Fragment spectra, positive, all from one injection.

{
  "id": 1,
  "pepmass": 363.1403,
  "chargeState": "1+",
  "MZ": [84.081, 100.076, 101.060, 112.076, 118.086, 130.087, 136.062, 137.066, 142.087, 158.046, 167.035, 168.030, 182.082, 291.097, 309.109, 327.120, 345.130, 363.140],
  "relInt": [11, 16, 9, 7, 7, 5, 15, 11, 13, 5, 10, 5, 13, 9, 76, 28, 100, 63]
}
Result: Ion C14H23N2O9+, likely [M+H]+ of C14H22N2O9; structure open. Confidence 0.87. Observed at 0.6 min.
Peaks: 84.081 C5H10N+; 100.076 C5H10NO+; 101.060 C5H9O2+; 112.076 C6H10NO+; 118.086 C5H12NO2+; 130.087 C6H12NO2+; 142.087 C7H12NO2+; 158.046 C6H8NO4+; 167.035 C8H7O4+ loss of C6H16N2O5; 168.030 C7H6NO4+ loss of C7H17NO5; 182.082 C9H12NO3+ loss of C5H11NO6; 309.109 C14H17N2O6+ loss of 3 H2O; 327.120 C14H19N2O7+ loss of 2 H2O; 345.130 C14H21N2O8+ loss of H2O; 363.140 C14H23N2O9+ (precursor)

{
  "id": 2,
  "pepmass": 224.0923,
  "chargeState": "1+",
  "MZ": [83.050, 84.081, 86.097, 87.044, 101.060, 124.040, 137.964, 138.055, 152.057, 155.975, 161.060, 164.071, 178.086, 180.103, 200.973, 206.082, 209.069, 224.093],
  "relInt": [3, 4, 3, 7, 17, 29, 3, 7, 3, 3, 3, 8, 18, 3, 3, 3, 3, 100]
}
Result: Ion formula C11H14NO4+; adduct and structure open. Confidence 0.99. Observed at 0.6 min.
Ranked candidates for C11H14NO4 [M]+: O=C(O)CCCC[n+]1cccc(C(=O)O)c1 (in silico) 11%; CC(C)C(C(=O)O)[n+]1cccc(C(=O)O)c1 (in silico) 3%; none of these 86%
Peaks: 83.050 C5H7O+ loss of C6H7NO3; 84.081 C5H10N+ loss of C6H4O4; 87.044 C4H7O2+ loss of C7H7NO2; 101.060 C5H9O2+ loss of C6H5NO2; 124.040 C6H6NO2+ loss of C5H8O2; 138.055 C7H8NO2+ loss of C4H6O2; 161.060 C10H9O2+ loss of CH5NO2; 164.071 C9H10NO2+ loss of C2H4O2; 178.086 C10H12NO2+ loss of CH2O2; 180.103 C10H14NO2+ loss of CO2; 206.082 C11H12NO3+ loss of H2O; 209.069 C10H11NO4+•; 224.093 C11H14NO4+ (precursor)

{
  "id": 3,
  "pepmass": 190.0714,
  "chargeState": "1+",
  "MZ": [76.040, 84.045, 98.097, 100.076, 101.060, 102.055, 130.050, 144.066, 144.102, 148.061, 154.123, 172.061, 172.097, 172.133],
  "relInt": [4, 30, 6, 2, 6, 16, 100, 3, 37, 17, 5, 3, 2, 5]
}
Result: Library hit: N-acetyl-dl-glutamic acid; C7H11NO5; [M+H]+; CC(O)=NC(CCC(=O)O)C(=O)O. Compound class: Organic acids and derivatives / Carboxylic acids and derivatives. Observed at 0.6 min.
Peaks: 84.045 C4H6NO+ loss of C3H6O4; 102.055 C4H8NO2+ loss of C3H4O3; 130.050 C5H8NO3+ from *CC(N=C(C)O)C(=O)O; 144.066 C6H10NO3+ loss of CH2O2; 148.061 C5H10NO4+ loss of C2H2O; 172.061 C7H10NO4+ loss of H2O

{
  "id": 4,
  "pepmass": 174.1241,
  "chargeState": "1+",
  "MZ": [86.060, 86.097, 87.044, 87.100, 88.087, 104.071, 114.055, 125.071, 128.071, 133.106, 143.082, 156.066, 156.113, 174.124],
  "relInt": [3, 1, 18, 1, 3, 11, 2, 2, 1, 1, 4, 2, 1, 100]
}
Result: Ion C7H16N3O2+, likely [M+H]+ of C7H15N3O2; structure open. Likely class: Carboxylic acids and derivatives. Confidence 0.97. Observed at 0.6 min.
Ranked candidates for C7H15N3O2 [M+H]+: CN=C(NC)NCCCC(=O)O (in silico) 23%; none of these 77%
Peaks: 86.060 C4H8NO+ loss of C3H8N2O; 86.097 C5H12N+ loss of C2H4N2O2; 87.044 C4H7O2+ loss of C3H9N3; 88.087 C3H10N3+ loss of C4H6O2; 104.071 C4H10NO2+ loss of C3H6N2; 114.055 C5H8NO2+ loss of C2H8N2; 125.071 C6H9N2O+ loss of CH7NO; 128.071 C6H10NO2+ loss of CH6N2; 143.082 C6H11N2O2+ loss of CH5N; 174.124 C7H16N3O2+ (precursor)

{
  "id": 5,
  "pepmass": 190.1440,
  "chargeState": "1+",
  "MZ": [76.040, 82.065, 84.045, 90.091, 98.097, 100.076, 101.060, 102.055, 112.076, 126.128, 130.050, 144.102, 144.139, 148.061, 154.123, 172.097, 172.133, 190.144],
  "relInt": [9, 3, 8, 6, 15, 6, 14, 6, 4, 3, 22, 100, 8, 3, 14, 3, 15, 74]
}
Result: Ion C9H20NO3+, likely [M+H]+ of C9H19NO3; structure open. Confidence 0.88. Observed at 0.6 min.
Peaks: 76.040 C2H6NO2+ loss of C7H14O; 84.045 C4H6NO+ loss of C5H14O2; 90.091 C4H12NO+ loss of C5H8O2; 98.097 C6H12N+ loss of C3H8O3; 100.076 C5H10NO+ loss of C4H10O2; 101.060 C5H9O2+ loss of C4H11NO; 102.055 C4H8NO2+ loss of C5H12O; 112.076 C6H10NO+ loss of C3H10O2; 144.102 C7H14NO2+ loss of C2H6O; 144.139 C8H18NO+ loss of CH2O2; 154.123 C9H16NO+ loss of 2 H2O; 172.133 C9H18NO2+ loss of H2O; 190.144 C9H20NO3+ (precursor)

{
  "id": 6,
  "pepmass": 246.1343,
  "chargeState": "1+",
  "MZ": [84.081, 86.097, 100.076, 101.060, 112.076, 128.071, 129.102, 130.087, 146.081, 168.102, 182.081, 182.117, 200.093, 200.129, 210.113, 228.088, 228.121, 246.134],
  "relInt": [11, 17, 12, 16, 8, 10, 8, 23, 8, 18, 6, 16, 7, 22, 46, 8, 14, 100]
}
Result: Ion formula C11H20NO5+; adduct and structure open. Confidence 0.99. Observed at 0.7 min.
Peaks: 84.081 C5H10N+ loss of C6H10O5; 86.097 C5H12N+ loss of C6H8O5; 100.076 C5H10NO+ loss of C6H10O4; 101.060 C5H9O2+ loss of C6H11NO3; 112.076 C6H10NO+ loss of C5H10O4; 128.071 C6H10NO2+ loss of C5H10O3; 130.087 C6H12NO2+ loss of C5H8O3; 146.081 C6H12NO3+ loss of C5H8O2; 168.102 C9H14NO2+ loss of C2H6O3; 182.081 C9H12NO3+ loss of C2H8O2; 182.117 C10H16NO2+ loss of CH2O2 + H2O; 200.093 C9H14NO4+ loss of C2H6O; 200.129 C10H18NO3+ loss of CH2O2; 210.113 C11H16NO3+ loss of 2 H2O; 246.134 C11H20NO5+ (precursor)

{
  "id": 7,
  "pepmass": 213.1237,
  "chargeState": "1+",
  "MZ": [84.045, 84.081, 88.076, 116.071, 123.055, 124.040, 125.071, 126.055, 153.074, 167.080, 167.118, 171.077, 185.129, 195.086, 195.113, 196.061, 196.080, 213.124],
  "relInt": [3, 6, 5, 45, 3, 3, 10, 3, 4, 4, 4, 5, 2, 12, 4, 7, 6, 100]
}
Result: Ion C10H17N2O3+, likely [M+H]+ of C10H16N2O3; structure open. Likely class: Carboxylic acids and derivatives. Confidence 0.95. Observed at 0.7 min.
Ranked candidates for C10H16N2O3 [M+H]+: Pro-Pro, O=C(O)C1CCCN1C(=O)C1CCCN1 17%; 1-(2-aminopent-4-enoyl)pyrrolidine-2-carboxylic acid, C=CCC(N)C(=O)N1CCCC1C(=O)O 5%; none of these 78%
Peaks: 84.045 C4H6NO+ loss of C6H11NO2; 84.081 C5H10N+ loss of C5H7NO3; 88.076 C4H10NO+ loss of C6H7NO2; 116.071 C5H10NO2+ loss of C5H7NO; 123.055 C6H7N2O+ loss of C4H10O2; 124.040 C6H6NO2+ loss of C4H11NO; 125.071 C6H9N2O+ loss of C4H8O2; 126.055 C6H8NO2+ loss of C4H9NO; 167.118 C9H15N2O+ loss of CH2O2; 171.077 C7H11N2O3+ loss of C3H6; 185.129 C9H17N2O2+ loss of CO; 195.113 C10H15N2O2+ loss of H2O; 213.124 C10H17N2O3+ (precursor)

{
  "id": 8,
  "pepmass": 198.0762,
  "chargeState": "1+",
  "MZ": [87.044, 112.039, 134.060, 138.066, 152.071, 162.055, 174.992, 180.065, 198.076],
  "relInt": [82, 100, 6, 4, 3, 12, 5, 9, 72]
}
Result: Ion C9H12NO4+, likely [M+H]+ of C9H11NO4; structure open. Confidence 0.86. Observed at 0.7 min.
Peaks: 87.044 C4H7O2+ loss of C5H5NO2; 112.039 C5H6NO2+ loss of C4H6O2; 134.060 C8H8NO+ loss of CH2O2 + H2O; 162.055 C9H8NO2+ loss of 2 H2O; 180.065 C9H10NO3+ loss of H2O; 198.076 C9H12NO4+ (precursor)

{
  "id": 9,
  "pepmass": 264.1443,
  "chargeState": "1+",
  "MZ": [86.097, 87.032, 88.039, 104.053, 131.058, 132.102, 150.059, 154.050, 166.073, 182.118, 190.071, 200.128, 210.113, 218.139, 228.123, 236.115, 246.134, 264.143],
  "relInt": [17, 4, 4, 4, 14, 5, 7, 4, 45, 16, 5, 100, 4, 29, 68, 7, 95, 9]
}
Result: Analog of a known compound (CC(C)CC(NC(C=O)C(O)C(O)C(O)CO)C(=O)O); mass difference -30.0106, -CH2O. That gives C11H21NO6 ([M+H]+). Treat the relationship as a lead only. Observed at 0.7 min.
Peaks: 86.097 C5H12N+ loss of C6H10O6; 88.039 C3H6NO2+ loss of C8H16O4; 132.102 C6H14NO2+ loss of C5H8O4; 182.118 C10H16NO2+ loss of CH6O4; 190.071 C7H12NO5+ loss of C4H10O; 200.128 C10H18NO3+ loss of CH2O2 + H2O; 210.113 C11H16NO3+ loss of 3 H2O; 218.139 C10H20NO4+ loss of CH2O2; 228.123 C11H18NO4+ loss of 2 H2O; 246.134 C11H20NO5+ loss of H2O; 264.143 C11H22NO6+ (precursor)

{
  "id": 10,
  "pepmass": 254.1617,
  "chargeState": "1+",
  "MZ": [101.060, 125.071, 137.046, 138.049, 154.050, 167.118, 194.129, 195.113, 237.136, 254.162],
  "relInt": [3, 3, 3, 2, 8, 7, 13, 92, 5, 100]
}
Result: Ion formula C11H20N5O2+; adduct and structure open. Likely class: Carboxylic acids and derivatives. Confidence 1.00. Observed at 0.7 min.
Peaks: 167.118 C9H15N2O+ loss of C2H5N3O; 194.129 C10H16N3O+ loss of CH4N2O; 195.113 C10H15N2O2+ loss of CH5N3; 237.136 C11H17N4O2+ loss of NH3; 254.162 C11H20N5O2+ (precursor)

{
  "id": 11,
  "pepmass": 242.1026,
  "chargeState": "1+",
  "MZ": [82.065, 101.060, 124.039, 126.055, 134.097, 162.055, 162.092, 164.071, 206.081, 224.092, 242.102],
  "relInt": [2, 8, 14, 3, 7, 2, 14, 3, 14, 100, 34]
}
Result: Ion C11H16NO5+, likely [M+H]+ of C11H15NO5; structure open. Confidence 0.93. Observed at 0.8 min.
Peaks: 101.060 C5H9O2+ loss of C6H7NO3; 124.039 C6H6NO2+ loss of C5H10O3; 134.097 C9H12N+ loss of C2H4O5; 162.092 C10H12NO+ loss of CH4O4; 206.081 C11H12NO3+ loss of 2 H2O; 224.092 C11H14NO4+ loss of H2O; 242.102 C11H16NO5+ (precursor)

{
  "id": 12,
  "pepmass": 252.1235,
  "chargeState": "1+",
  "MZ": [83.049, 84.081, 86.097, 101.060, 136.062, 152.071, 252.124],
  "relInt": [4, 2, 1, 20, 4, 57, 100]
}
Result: Best ion formula, uncertain: C13H18NO4+. Confidence 0.80. Observed at 0.8 min.
Peaks: 83.049 C5H7O+ loss of C8H11NO3; 101.060 C5H9O2+ loss of C8H9NO2; 152.071 C8H10NO2+ loss of C5H8O2; 252.124 C13H18NO4+ (precursor)

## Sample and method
Sample origin: Mus musculus
Acquired on: Q Exactive
Preparation in this study: Fecal extracts analysed by untargeted LC-MS/MS on a Q Exactive.
This injection: material: feces; treatment: BSH inactive (BSH-); medium: normal chow diet
Data set: BSH diet mouse fecal QE
Accession: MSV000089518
